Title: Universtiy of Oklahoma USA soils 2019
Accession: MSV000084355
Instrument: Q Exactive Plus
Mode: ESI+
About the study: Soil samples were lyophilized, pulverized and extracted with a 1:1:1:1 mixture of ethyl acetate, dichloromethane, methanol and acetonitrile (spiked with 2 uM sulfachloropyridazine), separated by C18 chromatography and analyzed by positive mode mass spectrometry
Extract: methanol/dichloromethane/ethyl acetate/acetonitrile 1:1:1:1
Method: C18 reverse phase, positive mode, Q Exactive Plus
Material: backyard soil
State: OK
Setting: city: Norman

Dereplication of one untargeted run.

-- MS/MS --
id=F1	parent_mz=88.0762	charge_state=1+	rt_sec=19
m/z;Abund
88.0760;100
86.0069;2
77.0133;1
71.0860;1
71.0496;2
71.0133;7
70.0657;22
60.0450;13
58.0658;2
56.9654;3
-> Ion C4H10NO+, likely [M+H]+ of C4H9NO; structure open.
Ranked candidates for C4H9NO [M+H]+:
- N-ethylacetamide, CCNC(C)=O, p=0.43
- 3-methylazetidin-2-ol, CC1CNC1O, p=0.06
- 1-methylazetidin-2-ol, CN1CCC1O, p=0.06
- 2-methylazetidin-2-ol, CC1(O)CCN1, p=0.04
- something else, p=0.41
Assigned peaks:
- 88.0760 = C4H10NO+ precursor
- 71.0496 = C4H7O+ loss of NH3
- 70.0657 = C4H8N+ loss of H2O
- 60.0450 = C2H6NO+ loss of C2H4
- 58.0658 = C3H8N+ loss of CH2O

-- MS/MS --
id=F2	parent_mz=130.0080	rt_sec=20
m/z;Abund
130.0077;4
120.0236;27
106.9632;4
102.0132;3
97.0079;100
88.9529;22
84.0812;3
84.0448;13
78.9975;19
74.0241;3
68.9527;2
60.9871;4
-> Not annotated.

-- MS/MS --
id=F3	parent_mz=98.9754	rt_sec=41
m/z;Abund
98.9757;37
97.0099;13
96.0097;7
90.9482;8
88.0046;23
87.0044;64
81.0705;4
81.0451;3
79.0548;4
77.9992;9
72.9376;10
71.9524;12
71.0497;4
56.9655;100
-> No annotation.

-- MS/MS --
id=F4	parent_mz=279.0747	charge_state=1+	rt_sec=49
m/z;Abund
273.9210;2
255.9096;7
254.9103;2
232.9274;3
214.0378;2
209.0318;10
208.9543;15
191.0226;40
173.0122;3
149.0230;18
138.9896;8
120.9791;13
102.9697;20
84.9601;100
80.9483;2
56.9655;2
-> Not annotated.

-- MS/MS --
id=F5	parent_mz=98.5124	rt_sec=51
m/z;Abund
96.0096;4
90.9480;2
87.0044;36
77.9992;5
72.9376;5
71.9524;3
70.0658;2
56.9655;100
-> Not annotated.

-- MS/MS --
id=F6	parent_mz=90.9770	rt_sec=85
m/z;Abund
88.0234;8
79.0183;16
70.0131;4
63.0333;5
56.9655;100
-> No annotation.

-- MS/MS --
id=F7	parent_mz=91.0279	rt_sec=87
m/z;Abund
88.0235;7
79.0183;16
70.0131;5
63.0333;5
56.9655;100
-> Not annotated.

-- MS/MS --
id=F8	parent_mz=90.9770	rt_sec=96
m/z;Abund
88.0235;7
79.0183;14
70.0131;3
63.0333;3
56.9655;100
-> Not annotated.

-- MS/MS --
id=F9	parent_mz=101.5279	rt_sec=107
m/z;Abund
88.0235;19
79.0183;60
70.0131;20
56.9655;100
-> No confident match or formula.

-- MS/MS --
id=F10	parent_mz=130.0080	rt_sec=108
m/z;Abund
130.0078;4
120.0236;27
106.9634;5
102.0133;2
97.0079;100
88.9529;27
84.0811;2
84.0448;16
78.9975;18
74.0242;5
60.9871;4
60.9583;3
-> Not annotated.

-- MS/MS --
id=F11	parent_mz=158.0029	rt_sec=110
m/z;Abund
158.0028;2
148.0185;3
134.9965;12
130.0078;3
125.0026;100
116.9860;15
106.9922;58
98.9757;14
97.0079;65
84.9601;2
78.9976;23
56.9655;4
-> Unassigned.

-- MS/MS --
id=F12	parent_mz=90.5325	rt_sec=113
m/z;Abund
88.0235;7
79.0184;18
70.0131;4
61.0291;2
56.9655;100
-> Unknown.

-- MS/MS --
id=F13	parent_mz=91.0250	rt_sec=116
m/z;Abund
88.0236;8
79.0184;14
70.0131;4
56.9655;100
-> Not annotated.

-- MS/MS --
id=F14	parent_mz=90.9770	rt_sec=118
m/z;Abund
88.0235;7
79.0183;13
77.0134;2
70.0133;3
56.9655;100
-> Unknown.

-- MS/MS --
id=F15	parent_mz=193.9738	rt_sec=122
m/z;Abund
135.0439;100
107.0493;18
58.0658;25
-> No confident match or formula.

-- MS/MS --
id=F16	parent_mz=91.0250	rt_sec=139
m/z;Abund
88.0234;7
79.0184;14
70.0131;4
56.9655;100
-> No confident match or formula.

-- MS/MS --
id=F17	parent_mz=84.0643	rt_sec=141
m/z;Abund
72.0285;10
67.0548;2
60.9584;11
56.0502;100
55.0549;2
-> Unassigned.

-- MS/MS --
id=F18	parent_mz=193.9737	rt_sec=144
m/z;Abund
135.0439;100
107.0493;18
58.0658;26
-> Not annotated.

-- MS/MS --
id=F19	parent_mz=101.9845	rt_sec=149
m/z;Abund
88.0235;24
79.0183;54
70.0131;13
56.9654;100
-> Unassigned.

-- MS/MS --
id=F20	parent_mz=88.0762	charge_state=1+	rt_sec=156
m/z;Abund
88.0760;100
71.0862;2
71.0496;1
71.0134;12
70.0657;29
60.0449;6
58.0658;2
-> Ion C4H10NO+, likely [M+H]+ of C4H9NO; structure open.
Ranked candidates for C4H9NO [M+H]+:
- 2-(1-Aziridinyl)ethanol, OCCN1CC1, p=0.32
- pyrrolidin-3-ol, OC1CCNC1, p=0.06
- 3-aminobutan-2-one, CC(=O)C(C)N, p=0.05
- something else, p=0.57
Assigned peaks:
- 88.0760 = C4H10NO+ precursor
- 70.0657 = C4H8N+ loss of H2O
- 60.0449 = C2H6NO+ loss of C2H4
- 58.0658 = C3H8N+ loss of CH2O

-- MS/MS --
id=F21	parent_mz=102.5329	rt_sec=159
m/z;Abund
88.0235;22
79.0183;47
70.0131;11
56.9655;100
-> Unassigned.

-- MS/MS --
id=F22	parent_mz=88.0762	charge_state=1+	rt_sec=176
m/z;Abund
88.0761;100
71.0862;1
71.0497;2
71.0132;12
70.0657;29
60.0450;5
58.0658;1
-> Ion C4H10NO+, likely [M+H]+ of C4H9NO; structure open.
Ranked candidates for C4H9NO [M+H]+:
- 2-(1-Aziridinyl)ethanol, OCCN1CC1, p=0.32
- pyrrolidin-3-ol, OC1CCNC1, p=0.06
- 3-aminobutan-2-one, CC(=O)C(C)N, p=0.05
- something else, p=0.57
Assigned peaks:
- 88.0761 = C4H10NO+ precursor
- 71.0497 = C4H7O+ loss of NH3
- 70.0657 = C4H8N+ loss of H2O
- 60.0450 = C2H6NO+ loss of C2H4
- 58.0658 = C3H8N+ loss of CH2O

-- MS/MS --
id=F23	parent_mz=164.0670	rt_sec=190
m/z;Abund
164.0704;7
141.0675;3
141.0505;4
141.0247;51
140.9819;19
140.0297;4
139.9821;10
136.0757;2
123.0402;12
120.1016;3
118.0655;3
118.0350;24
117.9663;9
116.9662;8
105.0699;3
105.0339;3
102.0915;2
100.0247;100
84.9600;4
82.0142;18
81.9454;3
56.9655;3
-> Unknown.

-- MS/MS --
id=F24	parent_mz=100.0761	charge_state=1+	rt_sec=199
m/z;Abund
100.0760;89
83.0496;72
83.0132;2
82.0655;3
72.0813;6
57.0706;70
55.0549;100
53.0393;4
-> The ion is C5H10NO+.
Assigned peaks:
- 100.0760 = C5H10NO+ precursor
- 83.0496 = C5H7O+ loss of NH3
- 72.0813 = C4H10N+ loss of CO
- 57.0706 = C4H9+ loss of HNCO
- 55.0549 = C4H7+ loss of CH3NO

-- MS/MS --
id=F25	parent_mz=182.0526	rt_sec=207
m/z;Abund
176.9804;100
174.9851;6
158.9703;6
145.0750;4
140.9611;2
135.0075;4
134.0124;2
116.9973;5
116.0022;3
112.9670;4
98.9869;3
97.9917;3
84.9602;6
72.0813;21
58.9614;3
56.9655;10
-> Not annotated.
